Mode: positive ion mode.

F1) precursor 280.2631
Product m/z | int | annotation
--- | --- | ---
280.263 | 999 | precursor
263.237 | 639 | C18H31O+ loss of NH3
245.226 | 457 | C18H29+ loss of H2O + NH3
95.086 | 289 | C7H11+ loss of C11H23NO
81.070 | 250 | C6H9+ loss of C12H25NO
109.101 | 214 | C8H13+ loss of C10H21NO
83.086 | 198 | C6H11+ loss of C12H23NO
97.101 | 160 | C7H13+ loss of C11H21NO
123.117 | 151 | C9H15+ loss of C9H19NO
69.070 | 141 | C5H9+
67.055 | 116 | C5H7+
121.101 | 109 | C9H13+ loss of C9H21NO
147.117 | 105 | C11H15+ loss of C7H19NO
165.164 | 100 | C12H21+ loss of C6H13NO
Call: Composition C18H34NO+; not identified further. tR 14.3 min.

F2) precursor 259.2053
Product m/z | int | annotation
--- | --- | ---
259.205 | 999 | precursor
159.117 | 344 | C12H15+ loss of C6H12O
241.195 | 243 | C18H25+ loss of H2O
173.132 | 219 | C13H17+ loss of C5H10O
145.101 | 152 | C11H13+ loss of C7H14O
133.101 | 151 | C10H13+ loss of C8H14O
147.117 | 135 | C11H15+ loss of C7H12O
119.085 | 116 | C9H11+ loss of C9H16O
185.132 | 114 | C14H17+ loss of C4H10O
161.132 | 100 | C12H17+ loss of C6H10O
171.117 | 96 | C13H15+ loss of C5H12O
199.148 | 93 | C15H19+ loss of C3H8O
105.070 | 73 | C8H9+ loss of C10H18O
117.070 | 49 | C9H9+ loss of C9H18O
Call: Composition C18H27O+; not identified further. tR 14.5 min.

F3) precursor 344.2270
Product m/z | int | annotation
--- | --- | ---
327.201 | 999 | C14H31O8+ loss of NH3
89.060 | 613 | C4H9O2+ (*CCOCCO)
133.086 | 481 | C6H13O3+ (*CCOCCOCCO)
177.112 | 109 | C8H17O4+ (*CCOCCOCCOCCO)
344.227 | 100 | precursor
105.034 | 36 | 
239.149 | 29 | 
252.102 | 28 | 
254.048 | 24 | 
224.107 | 22 | 
221.138 | 20 | 
Call: [M+NH4]+ of C14H30O8: heptaethylene glycol, OCCOCCOCCOCCOCCOCCOCCO. tR 14.5 min.
Possible structures for C14H30O8 [M+NH4]+ (probability): heptaethylene glycol, OCCOCCOCCOCCOCCOCCOCCO: 0.94; not listed: 0.06

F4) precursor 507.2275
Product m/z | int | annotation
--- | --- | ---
238.122 | 999 | C16H16NO+ (*CC(Cc1ccccc1)NC(=O)c1ccccc1)
256.133 | 359 | C16H18NO2+
105.034 | 194 | C7H5O+ benzoyl
224.107 | 157 | C15H14NO+ (*C(Cc1ccccc1)NC(=O)c1ccccc1)
252.101 | 95 | C16H14NO2+
117.070 | 66 | C9H9+
134.096 | 50 | C9H12N+
Call: Neutral formula C32H30N2O4 ([M+H]+); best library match Asperphenamate, SMILES O=C(NC(COC(=O)C(Cc1ccccc1)NC(=O)c1ccccc1)Cc1ccccc1)c1ccccc1. Stereochemistry is not determined. tR 14.5 min.

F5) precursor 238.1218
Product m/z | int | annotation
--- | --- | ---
238.122 | 999 | precursor
117.070 | 191 | C9H9+ loss of C7H7NO
105.034 | 138 | C7H5O+ loss of C9H11N
122.060 | 100 | C7H8NO+ loss of C9H8
79.054 | 12 | C6H7+ loss of C10H9NO
Call: Composition C16H16NO+; not identified further. Possibly formed in the source. tR 14.5 min.

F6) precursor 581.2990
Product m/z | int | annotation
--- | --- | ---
263.237 | 999 | C18H31O+
245.226 | 505 | C18H29+
337.273 | 392 | C21H37O3+
355.282 | 350 | 
81.070 | 186 | C6H9+
68.962 | 119 | 
123.117 | 116 | C9H15+
95.086 | 101 | C7H11+
109.101 | 101 | C8H13+
121.101 | 96 | C9H13+
107.085 | 92 | C8H11+
263.210 | 90 | 
57.070 | 83 | C4H9+
67.055 | 75 | C5H7+
Call: Composition C27H49O11S+; not identified further. Another ion of the same compound would help confirm this. tR 14.7 min.

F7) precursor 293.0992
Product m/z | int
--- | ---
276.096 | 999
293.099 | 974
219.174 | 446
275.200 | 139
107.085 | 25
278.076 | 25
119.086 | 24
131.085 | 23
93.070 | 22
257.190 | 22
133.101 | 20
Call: Unassigned. tR 14.8 min.

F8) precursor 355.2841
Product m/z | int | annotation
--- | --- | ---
263.237 | 999 | C18H31O+ loss of C3H8O3
245.226 | 631 | C18H29+ loss of C3H10O4
337.273 | 487 | C21H37O3+ loss of H2O
109.101 | 248 | C8H13+
355.284 | 248 | precursor
95.086 | 238 | C7H11+
81.070 | 219 | C6H9+
123.117 | 167 | C9H15+
121.101 | 143 | C9H13+
331.916 | 134 | 
308.899 | 129 | 
135.117 | 112 | C10H15+
161.132 | 111 | C12H17+ loss of C9H22O4
83.086 | 107 | C6H11+
Call: MG 18:2, C21H38O4, [M+H]+ (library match). May be an in-source fragment of F6. tR 14.8 min.

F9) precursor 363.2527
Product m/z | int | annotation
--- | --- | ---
345.242 | 999 | C22H33O3+ loss of H2O
363.252 | 683 | precursor
217.143 | 210 | C11H21O4+ loss of C11H14
135.117 | 132 | C10H15+
191.107 | 97 | C12H15O2+ loss of C10H20O2
317.247 | 73 | C21H33O2+ loss of CH2O2
153.127 | 69 | C10H17O+
203.143 | 63 | C14H19O+ loss of C8H16O3
165.128 | 49 | C11H17O+ loss of C11H18O3
199.133 | 35 | 
69.070 | 34 | 
177.127 | 31 | 
81.070 | 30 | 
93.070 | 26 | 
Call: Composition C22H35O4+; not identified further. Likely class: Organooxygen compounds. tR 14.9 min.

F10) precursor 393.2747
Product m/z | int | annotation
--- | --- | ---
133.061 | 999 | C4H9N2O3+
88.040 | 369 | C3H6NO2+
87.056 | 333 | C3H7N2O+
376.247 | 202 | C22H34NO4+ loss of NH3
393.278 | 125 | precursor
95.086 | 117 | C7H11+
81.070 | 99 | C6H9+
261.222 | 94 | C18H29O+ loss of C4H8N2O3
123.117 | 94 | C9H15+
109.101 | 89 | C8H13+
155.010 | 72 | 
70.029 | 67 | C3H4NO+
67.055 | 55 | C5H7+
121.101 | 44 | C9H13+
Call: C22H37N2O4+; most likely C22H36N2O4 as [M+H]+. No structure assigned. tR 15.0 min.

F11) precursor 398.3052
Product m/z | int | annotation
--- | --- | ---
121.065 | 999 | C8H9O+
398.305 | 821 | precursor
138.091 | 711 | C8H12NO+
136.075 | 86 | C8H10NO+
95.086 | 86 | C7H11+
81.070 | 70 | C6H9+
68.020 | 54 | 
109.101 | 50 | C8H13+
261.221 | 45 | C18H29O+ loss of C8H11NO
67.055 | 44 | C5H7+
243.210 | 32 | 
135.116 | 30 | 
121.101 | 28 | 
68.016 | 26 | 
Call: C26H40NO2+; most likely C26H39NO2 as [M+H]+. No structure assigned. tR 15.0 min.

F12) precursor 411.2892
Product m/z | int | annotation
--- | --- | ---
267.174 | 999 | C19H23O+ loss of C8H16O2
171.080 | 211 | C12H11O+
411.288 | 196 | precursor
155.086 | 169 | C12H11+
393.277 | 88 | 
115.075 | 49 | C6H11O2+
249.163 | 45 | C19H21+ loss of C8H18O3
181.101 | 22 | 
109.101 | 21 | 
375.271 | 21 | 
Call: Composition C27H39O3+; not identified further. tR 15.1 min.

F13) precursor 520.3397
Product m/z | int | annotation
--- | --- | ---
520.339 | 999 | precursor
184.073 | 845 | C5H15NO4P+
104.107 | 715 | C5H14NO+
502.329 | 81 | C26H49NO6P+ loss of H2O
86.097 | 63 | C5H12N+
60.081 | 26 | 
337.274 | 22 | 
258.111 | 19 | 
125.000 | 19 | 
Call: [M+H]+ of LPC 18:2, C26H50NO7P (rule-based lipid annotation). The chain is known only by its carbons and double bonds. tR 15.2 min.

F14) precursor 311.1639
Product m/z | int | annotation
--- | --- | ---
311.164 | 999 | precursor
283.169 | 972 | C19H23O2+ loss of CO
265.158 | 550 | C19H21O+ loss of CH2O2
267.174 | 199 | C19H23O+ loss of CO2
223.112 | 118 | C16H15O+ loss of C4H8O2
83.086 | 82 | C6H11+
97.102 | 78 | C7H13+
69.070 | 77 | C5H9+
225.127 | 47 | C16H17O+ loss of C4H6O2
222.103 | 36 | 
71.086 | 33 | 
57.070 | 32 | 
55.054 | 30 | 
111.116 | 27 | 
Call: Composition C20H23O3+; not identified further. tR 15.2 min.

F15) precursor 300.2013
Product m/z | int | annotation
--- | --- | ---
283.175 | 999 | C12H27O7+ loss of NH3
89.060 | 548 | C4H9O2+ (*CCOCCO)
133.086 | 451 | C6H13O3+ (*CCOCCOCCO)
177.112 | 147 | 
195.123 | 35 | 
283.056 | 28 | 
239.148 | 22 | 
Call: [M+NH4]+ of C12H26O7: Hexaethylene glycol, OCCOCCOCCOCCOCCOCCO. tR 15.3 min.
Possible structures for C12H26O7 [M+NH4]+ (probability): Hexaethylene glycol, OCCOCCOCCOCCOCCOCCO: 0.93; not listed: 0.07

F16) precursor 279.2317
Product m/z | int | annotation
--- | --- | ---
279.232 | 999 | precursor
81.070 | 642 | C6H9+ loss of C12H22O2
95.086 | 592 | C7H11+ loss of C11H20O2
67.055 | 365 | C5H7+
109.101 | 272 | C8H13+ loss of C10H18O2
123.117 | 239 | C9H15+ loss of C9H16O2
137.132 | 210 | C10H17+ loss of C8H14O2
141.127 | 185 | C9H17O+ loss of C9H14O
261.221 | 107 | C18H29O+ loss of H2O
121.101 | 102 | C9H13+ loss of C9H18O2
57.071 | 97 | C4H9+
209.153 | 88 | 
151.148 | 86 | C11H19+ loss of C7H12O2
135.117 | 76 | C10H15+ loss of C8H16O2
Call: Composition C18H31O2+; not identified further. tR 15.3 min.

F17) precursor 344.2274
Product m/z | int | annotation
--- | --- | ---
327.201 | 999 | C14H31O8+ loss of NH3
89.060 | 579 | C4H9O2+
133.086 | 491 | C6H13O3+
74.061 | 429 | 
177.112 | 109 | C8H17O4+ loss of C6H17NO4
344.228 | 101 | precursor
60.045 | 30 | 
283.174 | 28 | 
87.044 | 26 | 
57.919 | 23 | 
Call: Composition C14H34NO8+; not identified further. tR 15.3 min.

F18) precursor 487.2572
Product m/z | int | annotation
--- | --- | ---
238.122 | 999 | C16H16NO+
487.257 | 974 | precursor
256.133 | 586 | C16H18NO2+
105.034 | 234 | C7H5O+
204.138 | 196 | C13H18NO+
232.132 | 116 | C14H18NO2+
218.154 | 83 | C14H20NO+
134.096 | 62 | C9H12N+
83.061 | 62 | C4H7N2+
117.070 | 56 | C9H9+
238.098 | 52 | 
Call: C30H35N2O4+ fits the precursor and fragments; [M+H]+ of C30H34N2O4. Structure not assigned. tR 15.4 min.

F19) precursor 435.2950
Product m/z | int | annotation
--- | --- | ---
163.133 | 999 | C8H19O3+ (*OCCOCCOCCCC)
145.122 | 965 | C8H17O2+ (*CCOCCOCCCC)
89.060 | 914 | C4H9O2+
155.070 | 759 | C8H11O3+
317.196 | 609 | C16H29O6+ (*CCOC(=O)CCCCC(=O)OCCOCCOCCCC)
217.107 | 344 | C10H17O5+
255.159 | 275 | 
273.170 | 228 | C14H25O5+ (*C(=O)CCCCC(=O)OCCOCCOCCCC)
107.070 | 156 | C4H11O3+
157.086 | 154 | C8H13O3+
101.096 | 151 | C6H13O+ (*CCOCCCC)
57.070 | 101 | C4H9+ (*CCCC)
261.133 | 95 | C12H21O6+ loss of C10H22O2
173.081 | 94 | C8H13O4+
Call: Bis[2-(2-butoxyethoxy)ethyl] hexandioate, C22H42O8, [M+H]+, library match (level 2). SMILES C(CCC(=O)OCCOCCOCCCC)CC(=O)OCCOCCOCCCC. tR 15.4 min.

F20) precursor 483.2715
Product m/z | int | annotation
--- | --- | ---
311.257 | 999 | C19H35O3+ loss of C3H9O6P
447.250 | 231 | C22H40O7P+ loss of 2 H2O
155.010 | 124 | C3H8O5P+
97.101 | 46 | C7H13+
83.086 | 36 | 
69.070 | 34 | 
98.984 | 30 | 
237.221 | 26 | 
121.101 | 22 | 
173.021 | 21 | 
57.071 | 21 | 
Call: C22H44O9P+; most likely C22H43O9P as [M+H]+. No structure assigned. tR 15.6 min.

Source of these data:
Organism or sample type: Solanum
Mass spectrometer: Q Exactive Plus
Preparation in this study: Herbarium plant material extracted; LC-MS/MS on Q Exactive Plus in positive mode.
Run details: material: herbarium plant specimen; method: positive mode, Q Exactive Plus
Study: RFA Herbarium Solanum samples 2018
